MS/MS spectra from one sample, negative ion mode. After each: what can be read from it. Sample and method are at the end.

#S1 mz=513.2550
(59.0138;37) (C2H3O2-), (61.9883;22), (71.0138;23) (C3H3O2-), (73.0294;11) (C3H5O2-), (83.0138;6) (C4H3O2-)
(85.0294;14) (C4H5O2-), (96.9601;9), (99.0088;5) (C4H3O3-), (101.0244;25) (C4H5O3-), (113.0244;12) (C5H5O3-)
(131.0349;6) (C5H7O4-), (161.0455;9) (C6H9O5-), (321.1914;100) (C15H29O7-), (453.2338;33) (C20H37O11-)
-> Ion formula C22H41O13-; adduct and structure open. Confidence 0.97. CE 27.5.

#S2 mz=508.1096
(59.0138;3), (71.0138;4) (C3H3O2-), (107.0139;9), (108.0455;45) (C6H6NO-), (123.0088;11)
(125.0244;48) (C6H5O3-), (139.0034;4), (150.0560;16) (C8H8NO2-), (151.0036;6), (168.0063;4)
(169.0142;65) (C7H5O5-), (313.0565;34) (C13H13O9-), (464.1193;100) (C21H22NO11-), (465.1225;7)
-> C22H22NO13-; most likely C22H23NO13 as [M-H]-. No structure assigned. Confidence 0.99. CE 27.5.

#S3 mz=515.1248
(59.0138;49) (C2H3O2-), (71.0138;43) (C3H3O2-), (85.0295;6) (C4H5O2-), (89.0244;43) (C3H5O3-), (99.0088;6) (C4H3O3-)
(101.0244;20) (C4H5O3-), (112.9881;15) (C4HO4-), (113.0245;17) (C5H5O3-), (119.0350;19) (C4H7O4-), (142.9984;14) (C5H3O5-)
(173.0091;8) (C6H5O6-), (173.0453;5) (C7H9O5-), (179.0560;24) (C6H11O6-), (341.1085;100) (C12H21O11-)
-> Ion formula C18H27O17-; adduct and structure open. Confidence 0.97. CE 27.5.

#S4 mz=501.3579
(59.0138;4), (61.9881;2), (201.9886;1), (341.9291;2), (347.3865;1)
(383.2924;2), (407.3316;13) (C29H43O-), (423.3250;2), (425.3420;100) (C29H45O2-), (426.3448;10)
(439.3216;2), (457.3359;3), (469.3315;81) (C30H45O4-), (470.3325;6)
-> Ion formula C31H49O5-; adduct and structure open. Confidence 0.97. CE 27.5.

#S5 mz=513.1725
(59.0138;37) (C2H3O2-), (71.0138;20) (C3H3O2-), (89.0245;18) (C3H5O3-), (96.9600;9), (101.0244;16) (C4H5O3-)
(113.0245;8) (C5H5O3-), (122.0611;11) (C7H8NO-), (202.1237;9) (C13H16NO-), (231.1133;20), (246.1133;10) (C14H16NO3-)
(271.1086;29) (C15H15N2O3-), (451.1722;25) (C21H27N2O9-), (495.1613;8) (C22H27N2O11-), (513.1724;100) (C22H29N2O12- (precursor))
-> C22H29N2O12-; most likely C22H30N2O12 as [M-H]-. No structure assigned. Confidence 0.93. CE 27.5.

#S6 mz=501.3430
(57.0345;3) (C3H5O-), (59.0137;2) (C2H3O2-), (97.0659;9) (C6H9O-), (123.0817;4) (C8H11O-), (125.0972;48) (C8H13O-)
(173.1182;4) (C9H17O3-), (187.0974;21) (C9H15O4-), (309.2058;3), (313.2382;5) (C18H33O4-), (327.2165;3)
(331.2487;16) (C18H35O5-), (457.3319;3), (483.3250;2), (501.3424;100) (C27H49O8- (precursor))
-> C27H49O8-; most likely C27H50O8 as [M-H]-. No structure assigned. Likely class: Fatty Acyls. Confidence 0.99. CE 27.5.

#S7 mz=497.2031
(59.0138;12) (C2H3O2-), (61.9883;23), (71.0138;7) (C3H3O2-), (87.0452;9) (C4H7O2-), (96.9599;6)
(123.0452;100) (C7H7O2-), (137.0971;7) (C9H13O-), (153.0556;89) (C8H9O3-), (155.1076;39) (C9H15O2-), (199.0973;34) (C10H15O4-)
(241.1078;8) (C12H17O5-), (283.1185;17) (C14H19O6-), (343.1393;11) (C16H23O8-), (497.2041;54) (C24H33O11- (precursor))
-> Ion formula C24H33O11-; adduct and structure open. Confidence 0.99. CE 27.5.

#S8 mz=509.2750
(59.0138;7) (C2H3O2-), (83.0502;8) (C5H7O-), (109.0658;18) (C7H9O-), (163.1127;16) (C11H15O-), (171.1026;16) (C9H15O3-)
(185.1181;10) (C10H17O3-), (207.1024;42) (C12H15O3-), (209.1180;100) (C12H17O3-), (225.1130;20) (C12H17O4-), (227.1288;15) (C12H19O4-)
(299.1494;7), (473.2528;17), (491.2647;18) (C27H39O8-), (509.2748;42) (C27H41O9- (precursor))
-> C27H41O9-; most likely C27H42O9 as [M-H]-. No structure assigned. Confidence 0.98. CE 27.5.

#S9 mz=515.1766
(59.0138;100) (C2H3O2-), (71.0137;13) (C3H3O2-), (89.0244;8) (C3H5O3-), (96.9599;9), (101.0242;5) (C4H5O3-)
(113.0245;8) (C5H5O3-), (153.0562;9) (C8H9O3-), (161.1337;15) (C12H17-), (187.1126;36) (C13H15O-), (205.1231;36) (C13H17O2-)
(229.1225;8), (249.1131;10) (C14H17O4-), (267.1228;5), (309.1343;22) (C16H21O6-)
-> C23H31O13-; most likely C23H32O13 as [M-H]-. No structure assigned. Confidence 0.95. CE 27.5.

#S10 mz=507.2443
(59.0138;35) (C2H3O2-), (71.0138;53) (C3H3O2-), (73.0294;16) (C3H5O2-), (83.0139;7) (C4H3O2-), (85.0294;23) (C4H5O2-)
(89.0244;15) (C3H5O3-), (99.0089;6) (C4H3O3-), (101.0243;34) (C4H5O3-), (113.0244;21) (C5H5O3-), (161.0454;27) (C6H9O5-)
(315.1808;86) (C16H27O6-), (316.1837;4), (447.2232;100) (C21H35O10-), (448.2273;6)
-> C23H39O12-; most likely C21H36O10 as [M+CH3COO]-. No structure assigned. Likely class: Prenol lipids. Confidence 0.95. CE 27.5.

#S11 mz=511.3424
(59.0138;17) (C2H3O2-), (389.2860;1), (405.3159;16) (C29H41O-), (406.3189;1), (435.2884;1)
(449.3051;1), (451.3206;3), (465.3367;65) (C31H45O3-), (466.3401;5), (467.3549;1)
(511.3422;100) (C32H47O5- (precursor))
-> Ion formula C32H47O5-; adduct and structure open. Likely class: Prenol lipids. Confidence 0.99. CE 27.5.

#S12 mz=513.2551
(59.0138;40) (C2H3O2-), (61.9883;8), (71.0138;39) (C3H3O2-), (73.0294;14) (C3H5O2-), (83.0138;6) (C4H3O2-)
(85.0294;19) (C4H5O2-), (89.0243;13) (C3H5O3-), (99.0087;5) (C4H3O3-), (101.0244;33) (C4H5O3-), (113.0244;17) (C5H5O3-)
(161.0455;15) (C6H9O5-), (321.1915;100) (C15H29O7-), (322.1944;5), (453.2338;30) (C20H37O11-)
-> C22H41O13-; most likely C20H38O11 as [M+CH3COO]-. No structure assigned. Confidence 0.85. CE 27.5.

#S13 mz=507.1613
(59.0143;5) (C2H3O2-), (124.0766;3), (132.0455;22) (C8H6NO-), (133.0534;10) (C8H7NO-•), (165.0430;13) (C8H7NO3-•)
(209.0328;4), (214.1234;3), (215.1185;4) (C13H15N2O-), (257.1293;19) (C15H17N2O2-), (283.1084;9) (C16H15N2O3-)
(301.1191;11) (C16H17N2O4-), (345.1087;100) (C17H17N2O6-), (346.1118;7), (507.1599;11) (C23H27N2O11- (precursor))
-> C23H27N2O11-; most likely C23H28N2O11 as [M-H]-. No structure assigned. Confidence 0.95. CE 27.5.

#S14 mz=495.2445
(59.0138;96) (C2H3O2-), (71.0137;43) (C3H3O2-), (73.0295;16) (C3H5O2-), (83.0138;9) (C4H3O2-), (85.0294;20) (C4H5O2-)
(89.0244;20) (C3H5O3-), (99.0088;8) (C4H3O3-), (101.0243;42) (C4H5O3-), (113.0245;23) (C5H5O3-), (131.0349;59) (C5H7O4-)
(149.0456;9) (C5H9O5-), (161.0453;13) (C6H9O5-), (303.1809;100) (C15H27O6-), (435.2226;25)
-> Ion formula C22H39O12-; adduct and structure open. Confidence 1.00. CE 27.5.

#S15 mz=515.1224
(79.9573;25), (95.9523;9), (96.9601;100) (HO4S-), (134.0375;5), (136.0166;6)
(150.0322;13) (C8H6O3-•), (151.0401;7) (C8H7O3-), (165.0555;13) (C9H9O3-), (195.0661;7) (C10H11O4-), (241.0504;11) (C14H9O4-)
(256.0740;7), (271.0974;18) (C16H15O4-), (467.1711;9), (515.1221;88) (C22H27O12S- (precursor))
-> C22H27O12S-; most likely C22H28O12S as [M-H]-. No structure assigned. Confidence 0.94. CE 27.5.

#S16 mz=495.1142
(59.0137;12) (C2H3O2-), (96.9600;9), (107.0140;5), (109.0295;5) (C6H5O2-), (121.0295;4) (C7H5O2-)
(123.0087;6), (125.0244;27) (C6H5O3-), (135.0452;4) (C8H7O2-), (137.0608;26) (C8H9O2-), (169.0142;35) (C7H5O5-)
(181.0506;81) (C9H9O4-), (313.0562;19) (C13H13O9-), (343.1032;12) (C15H19O9-), (495.1139;100) (C22H23O13- (precursor))
-> Ion formula C22H23O13-; adduct and structure open. Confidence 1.00. CE 27.5.

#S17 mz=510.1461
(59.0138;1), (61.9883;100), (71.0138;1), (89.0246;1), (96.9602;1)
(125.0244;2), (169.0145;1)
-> The ion is best explained as C19H28NO15-. CE 27.5.

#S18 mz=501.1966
(59.0138;7) (C2H3O2-), (71.0138;5) (C3H3O2-), (96.9600;5), (107.0139;4), (123.0088;12)
(125.0244;17) (C6H5O3-), (139.0037;5), (151.0036;10), (169.0141;23) (C7H5O5-), (211.0245;4) (C9H7O6-)
(271.0494;5), (300.0271;8), (463.0879;10), (501.1978;100) (C23H33O12- (precursor))
-> C23H33O12-; most likely C23H34O12 as [M-H]-. No structure assigned. Confidence 0.96. CE 27.5.

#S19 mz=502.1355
(59.0138;27) (C2H3O2-), (71.0138;25) (C3H3O2-), (73.0294;12) (C3H5O2-), (85.0294;12) (C4H5O2-), (89.0244;12) (C3H5O3-)
(101.0243;16) (C4H5O3-), (108.0455;70) (C6H6NO-), (117.0346;20) (C8H5O-), (119.0502;15) (C8H7O-), (145.0294;97) (C9H5O2-)
(150.0560;38) (C8H8NO2-), (163.0401;16) (C9H7O3-), (181.1233;22) (C11H17O2-), (307.0820;100) (C15H15O7-)
-> C24H24NO11-; most likely C24H25NO11 as [M-H]-. No structure assigned. Confidence 0.78. CE 27.5.

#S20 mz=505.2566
(59.0137;8) (C2H3O2-), (61.9882;1), (78.9589;11) (O3P-), (152.9958;15) (C3H6O5P-), (171.0057;2)
(227.0323;3), (245.0429;2), (277.2168;100) (C18H29O2-), (278.2203;7), (280.2355;2)
(297.1707;1), (505.2557;34) (C24H42O9P- (precursor))
-> Fragments are those of a lysophosphatidylglycerol. Mass fits LPG 18:3, C24H43O9P, as [M-H]-. CE 27.5.

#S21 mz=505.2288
(59.0138;100) (C2H3O2-), (71.0138;75) (C3H3O2-), (73.0294;17) (C3H5O2-), (85.0295;27) (C4H5O2-), (89.0244;79) (C3H5O3-)
(101.0244;48) (C4H5O3-), (113.0245;24) (C5H5O3-), (131.0349;48) (C5H7O4-), (137.0244;16) (C7H5O3-), (149.0455;52) (C5H9O5-)
(177.0191;26) (C9H5O4-), (191.0560;34) (C7H11O6-), (361.2960;14), (445.2070;35)
-> Ion formula C23H37O12-; adduct and structure open. Confidence 1.00. CE 27.5.

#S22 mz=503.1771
(59.0138;31) (C2H3O2-), (71.0138;46) (C3H3O2-), (73.0294;14) (C3H5O2-), (85.0294;19) (C4H5O2-), (89.0244;15) (C3H5O3-)
(99.0088;7) (C4H3O3-), (101.0244;37) (C4H5O3-), (113.0244;18) (C5H5O3-), (131.0349;9) (C5H7O4-), (161.0454;23) (C6H9O5-)
(179.1077;12) (C11H15O2-), (223.0975;8) (C12H15O4-), (341.1237;7) (C16H21O8-), (371.2070;100) (C19H31O7-)
-> Ion formula C22H31O13-; adduct and structure open. Confidence 0.94. CE 27.5.

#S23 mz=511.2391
(59.0137;33) (C2H3O2-), (61.9883;11), (71.0138;46) (C3H3O2-), (73.0294;18) (C3H5O2-), (85.0294;21) (C4H5O2-)
(87.0087;17) (C3H3O3-), (89.0244;10) (C3H5O3-), (99.0087;8) (C4H3O3-), (101.0243;29) (C4H5O3-), (113.0245;21) (C5H5O3-)
(161.0455;23) (C6H9O5-), (229.1438;13), (319.1758;100) (C15H27O7-), (451.2182;27) (C20H35O11-)
-> Ion formula C22H39O13-; adduct and structure open. Confidence 1.00. CE 27.5.

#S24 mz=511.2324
(129.1034;7) (C6H13N2O-), (133.0658;6) (C9H9O-), (145.0294;3), (155.0827;3), (179.0825;3)
(192.0902;3), (205.0978;5) (C11H13N2O2-), (224.0804;3), (242.1870;7) (C12H24N3O2-), (249.0871;4)
(266.1143;36) (C12H16N3O4-), (431.2655;6), (475.2557;100) (C24H35N4O6-), (476.2585;9)
-> C24H36ClN4O6-; most likely C24H36N4O6 as [M+Cl]-. No structure assigned. Likely class: Carboxylic acids and derivatives. Confidence 0.97. CE 27.5.

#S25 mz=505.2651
(59.0138;50) (C2H3O2-), (71.0138;59) (C3H3O2-), (73.0294;19) (C3H5O2-), (85.0295;23) (C4H5O2-), (89.0244;41) (C3H5O3-)
(99.0088;17) (C4H3O3-), (101.0244;49) (C4H5O3-), (113.0245;22) (C5H5O3-), (131.0350;26) (C5H7O4-), (149.0455;26) (C5H9O5-)
(161.0454;23) (C6H9O5-), (300.0273;13), (373.2227;100) (C19H33O7-), (505.2653;21) (C24H41O11- (precursor))
-> Ion formula C24H41O11-; adduct and structure open. Confidence 1.00. CE 27.5.

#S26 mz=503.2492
(59.0138;28) (C2H3O2-), (71.0138;41) (C3H3O2-), (73.0294;16) (C3H5O2-), (83.0138;6) (C4H3O2-), (85.0294;18) (C4H5O2-)
(89.0244;17) (C3H5O3-), (99.0087;9) (C4H3O3-), (101.0244;32) (C4H5O3-), (113.0244;14) (C5H5O3-), (125.0243;3) (C6H5O3-)
(161.0455;12) (C6H9O5-), (209.1544;5) (C13H21O2-), (371.2069;36) (C19H31O7-), (503.2495;100) (C24H39O11- (precursor))
-> Level 3: related to the [M-H]- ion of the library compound, CC1(C)C2CC=C(COC3OC(COC4OCC(O)(CO)C4O)C(O)C(O)C3O)C1C2, with +C3H6O (+58.0419 Da). Ion C24H39O11-, neutral C24H40O11. CE 27.5.

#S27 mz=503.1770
(59.0138;34) (C2H3O2-), (71.0138;33) (C3H3O2-), (85.0295;10) (C4H5O2-), (89.0244;32) (C3H5O3-), (101.0244;25) (C4H5O3-)
(113.0244;10) (C5H5O3-), (125.0244;7) (C6H5O3-), (131.0349;13) (C5H7O4-), (149.0454;15) (C5H9O5-), (165.0919;23) (C10H13O2-)
(179.1076;9) (C11H15O2-), (209.0817;100) (C11H13O4-), (371.2066;10), (503.1827;10) (C22H31O13- (precursor))
-> Ion formula C22H31O13-; adduct and structure open. Confidence 1.00. CE 27.5.

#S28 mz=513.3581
(59.0138;46) (C2H3O2-), (433.3090;1), (441.3367;3), (449.3426;13) (C31H45O2-), (450.3440;1)
(465.3016;1), (481.3302;1), (483.3471;5) (C31H47O4-), (495.3477;85) (C32H47O4-), (496.3507;9)
(513.3579;100) (C32H49O5- (precursor))
-> Ion formula C32H49O5-; adduct and structure open. Confidence 0.91. CE 27.5.

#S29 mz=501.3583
(59.0136;4) (C2H3O2-), (71.0504;2), (191.1445;2), (379.2988;2), (403.3006;2)
(413.3069;2), (439.3247;2), (449.3056;4) (C30H41O3-), (451.3176;3), (457.3337;7) (C29H45O4-)
(467.3165;14) (C30H43O4-), (469.3318;100) (C30H45O4-), (470.3363;8), (483.3106;2)
-> C31H49O5-; most likely C31H50O5 as [M-H]-. No structure assigned. Likely class: Prenol lipids. Confidence 0.95. CE 27.5.

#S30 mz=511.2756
(59.0138;60) (C2H3O2-), (71.0138;26) (C3H3O2-), (73.0295;10) (C3H5O2-), (83.0138;7) (C4H3O2-), (85.0295;17) (C4H5O2-)
(89.0245;3), (99.0087;6) (C4H3O3-), (101.0243;35) (C4H5O3-), (113.0246;13) (C5H5O3-), (131.0350;40) (C5H7O4-)
(161.0453;9) (C6H9O5-), (319.2122;100) (C16H31O6-), (320.2155;5), (451.2551;27) (C21H39O10-)
-> C23H43O12-; most likely C21H40O10 as [M+CH3COO]-. No structure assigned. Confidence 0.94. CE 27.5.

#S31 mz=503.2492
(59.0138;29) (C2H3O2-), (71.0138;46) (C3H3O2-), (73.0294;18) (C3H5O2-), (83.0138;7) (C4H3O2-), (85.0295;19) (C4H5O2-)
(89.0244;18) (C3H5O3-), (99.0087;10) (C4H3O3-), (101.0244;36) (C4H5O3-), (113.0244;16) (C5H5O3-), (125.0244;4) (C6H5O3-)
(161.0455;14) (C6H9O5-), (209.1546;5) (C13H21O2-), (371.2069;39) (C19H31O7-), (503.2493;100) (C24H39O11- (precursor))
-> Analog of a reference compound (CC1(C)C2CC=C(COC3OC(COC4OCC(O)(CO)C4O)C(O)C(O)C3O)C1C2); mass difference +58.0419, +C3H6O. So [M-H]- of C24H40O11. CE 27.5.

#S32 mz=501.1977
(59.0138;28) (C2H3O2-), (71.0138;27) (C3H3O2-), (89.0245;11) (C3H5O3-), (101.0244;9) (C4H5O3-), (135.1182;8) (C10H15-)
(159.1178;10) (C12H15-), (161.0971;24) (C11H13O-), (179.1076;26) (C11H15O2-), (203.1074;24) (C13H15O2-), (221.1182;14) (C13H17O3-)
(223.0976;10) (C12H15O4-), (295.1028;17), (457.2076;40) (C22H33O10-), (501.1971;100) (C23H33O12- (precursor))
-> C23H33O12-; most likely C23H34O12 as [M-H]-. No structure assigned. Confidence 0.97. CE 27.5.

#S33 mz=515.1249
(59.0138;51) (C2H3O2-), (71.0138;39) (C3H3O2-), (89.0244;46) (C3H5O3-), (101.0244;17) (C4H5O3-), (112.9883;12) (C4HO4-)
(113.0244;18) (C5H5O3-), (119.0350;15) (C4H7O4-), (131.0825;11), (142.9987;14) (C5H3O5-), (173.0089;9) (C6H5O6-)
(173.0455;13) (C7H9O5-), (173.1043;10), (179.0561;22) (C6H11O6-), (341.1086;100) (C12H21O11-)
-> C18H27O17-; most likely C18H28O17 as [M-H]-. No structure assigned. Confidence 0.94. CE 27.5.

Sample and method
Species named by the depositors: Camellia sinensis
Acquired on: Q Exactive
Project: Reference metabolome of Camellia sinensis, several tissues, redundant spectra removed
